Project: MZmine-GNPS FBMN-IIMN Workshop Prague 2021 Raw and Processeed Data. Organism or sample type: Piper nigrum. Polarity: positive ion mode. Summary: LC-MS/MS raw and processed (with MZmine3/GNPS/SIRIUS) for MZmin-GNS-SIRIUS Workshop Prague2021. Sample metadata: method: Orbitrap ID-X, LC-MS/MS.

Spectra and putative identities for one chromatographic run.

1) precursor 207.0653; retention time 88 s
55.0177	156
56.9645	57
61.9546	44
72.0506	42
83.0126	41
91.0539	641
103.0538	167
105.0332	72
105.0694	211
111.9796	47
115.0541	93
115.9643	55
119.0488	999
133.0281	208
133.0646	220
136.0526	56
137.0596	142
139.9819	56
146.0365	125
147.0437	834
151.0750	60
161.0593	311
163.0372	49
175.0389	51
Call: Composition C11H11O4+; not identified further.
Annotated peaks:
55.0177: C3H3O+
83.0126: C4H3O2+
91.0539: C7H7+
103.0538: C8H7+
105.0332: C7H5O+
105.0694: C8H9+
115.0541: C9H7+ (C2H4O4 lost)
119.0488: C8H7O+ (C3H4O3 lost)
133.0281: C8H5O2+ (C3H6O2 lost)
133.0646: C9H9O+ (C2H2O3 lost)
137.0596: C8H9O2+ (C3H2O2 lost)
146.0365: C9H6O2+•
147.0437: C9H7O2+ (C2H4O2 lost)
151.0750: C9H11O2+ (C2O2 lost)
161.0593: C10H9O2+ (CH2O2 lost)
175.0389: C10H7O3+ (CH4O lost)

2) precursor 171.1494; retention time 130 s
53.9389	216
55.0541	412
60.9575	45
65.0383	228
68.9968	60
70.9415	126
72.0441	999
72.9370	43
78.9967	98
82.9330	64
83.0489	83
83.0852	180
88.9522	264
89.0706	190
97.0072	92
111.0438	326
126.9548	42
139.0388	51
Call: C9H19N2O+; most likely C9H18N2O as [M+H]+. No structure assigned.
Possible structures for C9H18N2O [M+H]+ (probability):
3-Cyclohexyl-1,1-dimethylurea, CN(C)C(=O)NC1CCCCC1 (0.45)
N,N,4,4,6-pentamethyl-5,6-dihydro-1,3-oxazin-2-amine, CC1CC(C)(C)N=C(N(C)C)O1 (0.04)
something else (0.51)
Annotated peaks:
55.0541: C4H7+
65.0383: C5H5+
72.0441: C3H6NO+ (C6H13N lost)
83.0489: C5H7O+ (C4H12N2 lost)
83.0852: C6H11+ (C3H8N2O lost)
89.0706: C3H9N2O+ (C6H10 lost)

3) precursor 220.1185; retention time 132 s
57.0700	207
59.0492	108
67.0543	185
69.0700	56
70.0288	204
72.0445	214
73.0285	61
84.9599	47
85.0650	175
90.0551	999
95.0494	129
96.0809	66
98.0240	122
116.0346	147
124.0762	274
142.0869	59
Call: [M+H]+, C9H17NO5, CC(C)(CO)C(O)C(=O)NCCC(=O)O, pantothenic acid [level 2] A positional isomer or stereoisomer could give the same spectrum.
Annotated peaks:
57.0700: C4H9+
59.0492: C3H7O+
67.0543: C5H7+
69.0700: C5H9+
70.0288: C3H4NO+
72.0445: C3H6NO+
73.0285: C3H5O2+
85.0650: C5H9O+
90.0551: C3H8NO2+
95.0494: C6H7O+
96.0809: C6H10N+
98.0240: C4H4NO2+
116.0346: C4H6NO3+
124.0762: C7H10NO+ (C2H8O4 lost)

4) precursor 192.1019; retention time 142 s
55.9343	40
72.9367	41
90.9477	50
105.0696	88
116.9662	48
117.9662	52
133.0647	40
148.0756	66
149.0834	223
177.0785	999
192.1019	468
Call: Composition C11H14NO2+; not identified further.
Annotated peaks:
105.0696: C8H9+ (C3H5NO2 lost)
133.0647: C9H9O+ (C2H5NO lost)
148.0756: C9H10NO+ (C2H4O lost)
149.0834: C9H11NO+•
177.0785: C10H11NO2+•
192.1019: C11H14NO2+ (precursor)

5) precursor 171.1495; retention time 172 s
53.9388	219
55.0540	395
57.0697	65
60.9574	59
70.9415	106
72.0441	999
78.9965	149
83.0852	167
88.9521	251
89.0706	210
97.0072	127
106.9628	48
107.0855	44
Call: C9H19N2O+; most likely C9H18N2O as [M+H]+. No structure assigned.
Possible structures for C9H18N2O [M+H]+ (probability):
3-Cyclohexyl-1,1-dimethylurea, CN(C)C(=O)NC1CCCCC1 (0.48)
something else (0.52)
Annotated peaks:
55.0540: C4H7+
57.0697: C4H9+
72.0441: C3H6NO+ (C6H13N lost)
83.0852: C6H11+ (C3H8N2O lost)
89.0706: C3H9N2O+ (C6H10 lost)
107.0855: C8H11+ (CH8N2O lost)

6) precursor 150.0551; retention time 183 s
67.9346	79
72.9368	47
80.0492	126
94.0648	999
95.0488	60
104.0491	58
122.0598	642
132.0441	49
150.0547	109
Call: Composition C8H8NO2+; not identified further. Likely class: Pyridines and derivatives.
Annotated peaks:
80.0492: C5H6N+ (C3H2O2 lost)
94.0648: C6H8N+ (C2O2 lost)
95.0488: C6H7O+ (C2HNO lost)
104.0491: C7H6N+ (CH2O2 lost)
122.0598: C7H8NO+ (CO lost)
132.0441: C8H6NO+ (H2O lost)
150.0547: C8H8NO2+ (precursor)

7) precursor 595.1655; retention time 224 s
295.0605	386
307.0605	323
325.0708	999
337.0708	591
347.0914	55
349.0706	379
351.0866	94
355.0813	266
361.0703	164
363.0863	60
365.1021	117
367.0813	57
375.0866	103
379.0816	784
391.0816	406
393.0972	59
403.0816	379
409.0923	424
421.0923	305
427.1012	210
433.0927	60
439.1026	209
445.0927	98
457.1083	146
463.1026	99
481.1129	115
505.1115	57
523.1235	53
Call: C27H30O15, seen as [M+H]+. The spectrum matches Vicenin 2, c1(=O)cc(-c2ccc(O)cc2)oc2c(C3OC(CO)C(O)C(O)C3O)c(O)c(C3OC(CO)C(O)C(O)C3O)c(O)c12 (MSI level 2).
Annotated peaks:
307.0605: C18H11O5+
325.0708: C18H13O6+
337.0708: C19H13O6+
351.0866: C20H15O6+
355.0813: C19H15O7+
365.1021: C21H17O6+
367.0813: C20H15O7+
427.1012: C22H19O9+
463.1026: C25H19O9+
481.1129: C25H21O10+
505.1115: C27H21O10+ (H10O5 lost)
523.1235: C27H23O11+ (H8O4 lost)

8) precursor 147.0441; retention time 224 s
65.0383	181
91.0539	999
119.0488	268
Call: Composition C9H7O2+; not identified further.
Annotated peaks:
65.0383: C5H5+ (C4H2O2 lost)
91.0539: C7H7+ (C2O2 lost)
119.0488: C8H7O+ (CO lost)

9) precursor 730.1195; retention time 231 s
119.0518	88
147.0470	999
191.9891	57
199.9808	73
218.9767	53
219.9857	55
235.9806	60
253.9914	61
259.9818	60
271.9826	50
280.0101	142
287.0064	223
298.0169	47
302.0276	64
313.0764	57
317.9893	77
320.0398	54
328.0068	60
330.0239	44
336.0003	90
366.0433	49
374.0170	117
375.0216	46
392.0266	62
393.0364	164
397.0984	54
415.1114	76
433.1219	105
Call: No confident match or formula.

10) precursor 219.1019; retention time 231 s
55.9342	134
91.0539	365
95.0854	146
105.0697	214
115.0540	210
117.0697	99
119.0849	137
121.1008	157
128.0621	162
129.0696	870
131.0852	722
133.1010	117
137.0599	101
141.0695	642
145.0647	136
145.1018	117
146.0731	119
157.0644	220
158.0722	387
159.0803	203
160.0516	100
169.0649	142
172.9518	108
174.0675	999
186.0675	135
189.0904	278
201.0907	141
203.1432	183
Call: Composition C13H15O3+; not identified further.
Annotated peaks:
91.0539: C7H7+
95.0854: C7H11+
105.0697: C8H9+
115.0540: C9H7+
117.0697: C9H9+
119.0849: C9H11+
121.1008: C9H13+ (C4H2O3 lost)
128.0621: C10H8+•
129.0696: C10H9+ (C3H6O3 lost)
131.0852: C10H11+ (C3H4O3 lost)
133.1010: C10H13+ (C3H2O3 lost)
137.0599: C8H9O2+ (C5H6O lost)
141.0695: C11H9+ (C2H6O3 lost)
145.0647: C10H9O+ (C3H6O2 lost)
146.0731: C10H10O+•
157.0644: C11H9O+ (C2H6O2 lost)
158.0722: C11H10O+•
159.0803: C11H11O+ (C2H4O2 lost)
160.0516: C10H8O2+•
169.0649: C12H9O+ (CH6O2 lost)
174.0675: C11H10O2+•
186.0675: C12H10O2+•
189.0904: C12H13O2+ (CH2O lost)
201.0907: C13H13O2+ (H2O lost)

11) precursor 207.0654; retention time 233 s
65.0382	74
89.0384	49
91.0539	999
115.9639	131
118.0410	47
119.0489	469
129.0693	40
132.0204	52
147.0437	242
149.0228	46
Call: Composition C11H11O4+; not identified further. Likely class: Cinnamic acids and derivatives.
Annotated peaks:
65.0382: C5H5+
89.0384: C7H5+
91.0539: C7H7+
119.0489: C8H7O+ (C3H4O3 lost)
129.0693: C10H9+ (CH2O4 lost)
147.0437: C9H7O2+ (C2H4O2 lost)
149.0228: C8H5O3+ (C3H6O lost)

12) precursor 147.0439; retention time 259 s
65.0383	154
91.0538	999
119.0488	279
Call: Composition C9H7O2+; not identified further. Possibly formed in the source.
Annotated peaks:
65.0383: C5H5+ (C4H2O2 lost)
91.0538: C7H7+ (C2O2 lost)
119.0488: C8H7O+ (CO lost)

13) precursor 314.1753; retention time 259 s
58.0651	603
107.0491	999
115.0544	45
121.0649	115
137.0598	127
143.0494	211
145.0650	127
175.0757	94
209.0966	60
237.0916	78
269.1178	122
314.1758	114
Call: Lotusine, COc1cc2c(cc1O)CC[N+](C)(C)C2Cc1ccc(O)cc1 or a close isomer (C19H24NO3, [M]+). Likely class: Isoquinolines and derivatives.
Possible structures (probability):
Lotusine, COc1cc2c(cc1O)CC[N+](C)(C)C2Cc1ccc(O)cc1 as [M]+ (0.18)
Magnocurarine, COc1cc2c(cc1O)C(Cc1ccc([O-])cc1)[N+](C)(C)CC2 as [M]+ (0.12)
Oblongine, COc1ccc2c(c1O)C(Cc1ccc(O)cc1)[N+](C)(C)CC2 as [M]+ (0.08)
something else (0.62)
Annotated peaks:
58.0651: C3H8N+
107.0491: C7H7O+
115.0544: C9H7+
121.0649: C8H9O+
137.0598: C8H9O2+
143.0494: C10H7O+
145.0650: C10H9O+
175.0757: C11H11O2+
314.1758: C19H24NO3+ (precursor)

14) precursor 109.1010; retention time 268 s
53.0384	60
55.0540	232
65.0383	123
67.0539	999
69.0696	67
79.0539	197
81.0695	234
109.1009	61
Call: Composition C8H13+; not identified further.
Annotated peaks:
53.0384: C4H5+ (C4H8 lost)
55.0540: C4H7+ (C4H6 lost)
65.0383: C5H5+ (C3H8 lost)
67.0539: C5H7+ (C3H6 lost)
69.0696: C5H9+ (C3H4 lost)
79.0539: C6H7+ (C2H6 lost)
81.0695: C6H9+ (C2H4 lost)
109.1009: C8H13+ (precursor)

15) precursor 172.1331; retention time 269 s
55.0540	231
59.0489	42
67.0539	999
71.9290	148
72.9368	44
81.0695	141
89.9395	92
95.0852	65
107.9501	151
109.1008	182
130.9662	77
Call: Composition C9H18NO2+; not identified further.
Annotated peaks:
55.0540: C4H7+
59.0489: C3H7O+
67.0539: C5H7+
81.0695: C6H9+ (C3H9NO2 lost)
95.0852: C7H11+ (C2H7NO2 lost)
109.1008: C8H13+ (CH5NO2 lost)

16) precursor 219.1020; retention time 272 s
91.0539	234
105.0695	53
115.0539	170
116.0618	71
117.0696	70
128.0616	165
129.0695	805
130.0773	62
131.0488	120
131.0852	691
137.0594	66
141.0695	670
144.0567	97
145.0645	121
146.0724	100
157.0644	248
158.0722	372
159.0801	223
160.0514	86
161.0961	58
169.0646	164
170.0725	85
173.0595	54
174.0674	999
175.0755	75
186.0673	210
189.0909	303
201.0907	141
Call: Composition C13H15O3+; not identified further.
Annotated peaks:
91.0539: C7H7+
105.0695: C8H9+
115.0539: C9H7+
117.0696: C9H9+
128.0616: C10H8+•
129.0695: C10H9+ (C3H6O3 lost)
131.0488: C9H7O+ (C4H8O2 lost)
131.0852: C10H11+ (C3H4O3 lost)
137.0594: C8H9O2+ (C5H6O lost)
141.0695: C11H9+ (C2H6O3 lost)
145.0645: C10H9O+ (C3H6O2 lost)
157.0644: C11H9O+ (C2H6O2 lost)
158.0722: C11H10O+•
159.0801: C11H11O+ (C2H4O2 lost)
161.0961: C11H13O+ (C2H2O2 lost)
169.0646: C12H9O+ (CH6O2 lost)
173.0595: C11H9O2+ (C2H6O lost)
174.0674: C11H10O2+•
175.0755: C11H11O2+ (C2H4O lost)
186.0673: C12H10O2+•
189.0909: C12H13O2+ (CH2O lost)
201.0907: C13H13O2+ (H2O lost)

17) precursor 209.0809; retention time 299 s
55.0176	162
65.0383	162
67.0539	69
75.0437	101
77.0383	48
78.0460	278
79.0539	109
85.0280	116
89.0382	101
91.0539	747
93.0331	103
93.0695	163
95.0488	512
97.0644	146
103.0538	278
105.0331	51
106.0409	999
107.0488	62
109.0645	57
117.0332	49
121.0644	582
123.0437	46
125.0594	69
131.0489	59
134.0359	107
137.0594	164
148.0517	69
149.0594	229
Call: Composition C11H13O4+; not identified further.
Annotated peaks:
55.0176: C3H3O+
65.0383: C5H5+
67.0539: C5H7+
75.0437: C3H7O2+
77.0383: C6H5+
78.0460: C6H6+•
79.0539: C6H7+
85.0280: C4H5O2+
89.0382: C7H5+
91.0539: C7H7+
93.0331: C6H5O+
93.0695: C7H9+
95.0488: C6H7O+
97.0644: C6H9O+
103.0538: C8H7+
105.0331: C7H5O+
106.0409: C7H6O+•
107.0488: C7H7O+
109.0645: C7H9O+
117.0332: C8H5O+ (C3H8O3 lost)
121.0644: C8H9O+ (C3H4O3 lost)
123.0437: C7H7O2+ (C4H6O2 lost)
125.0594: C7H9O2+ (C4H4O2 lost)
131.0489: C9H7O+ (C2H6O3 lost)
134.0359: C8H6O2+•
137.0594: C8H9O2+ (C3H4O2 lost)
149.0594: C9H9O2+ (C2H4O2 lost)

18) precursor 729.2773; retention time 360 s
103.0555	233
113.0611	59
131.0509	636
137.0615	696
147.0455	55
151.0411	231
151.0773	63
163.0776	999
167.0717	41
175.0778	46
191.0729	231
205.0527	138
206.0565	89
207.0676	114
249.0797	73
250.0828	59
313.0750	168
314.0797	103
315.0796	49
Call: No annotation.

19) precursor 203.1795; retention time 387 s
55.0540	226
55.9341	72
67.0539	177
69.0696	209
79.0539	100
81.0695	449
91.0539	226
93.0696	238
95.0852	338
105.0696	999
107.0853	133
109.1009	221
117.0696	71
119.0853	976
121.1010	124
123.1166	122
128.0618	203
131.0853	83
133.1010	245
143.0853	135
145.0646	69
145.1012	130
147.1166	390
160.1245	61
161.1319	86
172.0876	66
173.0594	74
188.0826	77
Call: Composition C15H23+; not identified further.
Annotated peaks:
55.0540: C4H7+
67.0539: C5H7+
69.0696: C5H9+
79.0539: C6H7+
81.0695: C6H9+
91.0539: C7H7+
93.0696: C7H9+
95.0852: C7H11+
105.0696: C8H9+ (C7H14 lost)
107.0853: C8H11+ (C7H12 lost)
109.1009: C8H13+ (C7H10 lost)
117.0696: C9H9+ (C6H14 lost)
119.0853: C9H11+ (C6H12 lost)
121.1010: C9H13+ (C6H10 lost)
123.1166: C9H15+ (C6H8 lost)
131.0853: C10H11+ (C5H12 lost)
133.1010: C10H13+ (C5H10 lost)
145.1012: C11H13+ (C4H10 lost)
147.1166: C11H15+ (C4H8 lost)
161.1319: C12H17+ (C3H6 lost)

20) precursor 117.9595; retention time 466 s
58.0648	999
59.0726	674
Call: Unassigned.

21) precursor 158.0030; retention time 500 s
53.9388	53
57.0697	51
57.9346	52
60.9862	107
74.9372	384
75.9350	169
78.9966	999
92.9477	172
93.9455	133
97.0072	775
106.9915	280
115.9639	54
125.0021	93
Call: Unknown.

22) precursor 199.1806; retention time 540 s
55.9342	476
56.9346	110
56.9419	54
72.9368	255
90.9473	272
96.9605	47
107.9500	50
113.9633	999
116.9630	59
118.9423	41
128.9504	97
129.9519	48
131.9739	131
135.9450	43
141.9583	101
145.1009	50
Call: No annotation.
